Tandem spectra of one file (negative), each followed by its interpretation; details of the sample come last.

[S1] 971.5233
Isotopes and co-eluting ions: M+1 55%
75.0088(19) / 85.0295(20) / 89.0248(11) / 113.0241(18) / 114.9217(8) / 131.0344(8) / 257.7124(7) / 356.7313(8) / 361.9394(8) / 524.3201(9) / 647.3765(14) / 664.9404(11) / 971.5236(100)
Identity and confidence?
Ion formula C49H79O19-; adduct and structure open. Confidence 0.94. RT 678 s. Collision energy 30.
Possible structures for C48H78O17 [M+HCOO]- (probability): CC1OC(OC2C(OC3C(OC4CCC5(C)C(CCC6(C)C5CC=C5C7CC(C)(C)CC(O)C7(C)CCC56C)C4(C)C)OC(C(=O)O)C(O)C3O)OC(CO)C(O)C2O)C(O)C(O)C1O, p=0.13 | none of these, p=0.87

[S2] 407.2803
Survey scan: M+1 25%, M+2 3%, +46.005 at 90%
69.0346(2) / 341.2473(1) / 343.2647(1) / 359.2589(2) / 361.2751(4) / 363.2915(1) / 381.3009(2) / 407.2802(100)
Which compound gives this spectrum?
Ion formula C24H39O5-; adduct and structure open. Likely class: Steroids and steroid derivatives. Confidence 1.00. RT 681 s. Collision energy 30.

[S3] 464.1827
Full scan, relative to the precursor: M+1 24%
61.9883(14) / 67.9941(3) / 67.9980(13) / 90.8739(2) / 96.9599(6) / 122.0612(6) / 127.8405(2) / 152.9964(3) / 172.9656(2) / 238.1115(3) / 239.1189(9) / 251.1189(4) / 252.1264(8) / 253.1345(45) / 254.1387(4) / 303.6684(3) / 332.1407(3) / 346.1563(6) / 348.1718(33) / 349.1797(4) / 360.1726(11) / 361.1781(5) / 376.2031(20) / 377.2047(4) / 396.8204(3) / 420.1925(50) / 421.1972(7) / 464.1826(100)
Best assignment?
Ion formula C25H26N3O6-; adduct and structure open. Likely class: Tetrapyrroles and derivatives. Confidence 0.99. RT 683 s. Collision energy 30.

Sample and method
MS platform: Thermo Scientific Q Exactive Plus
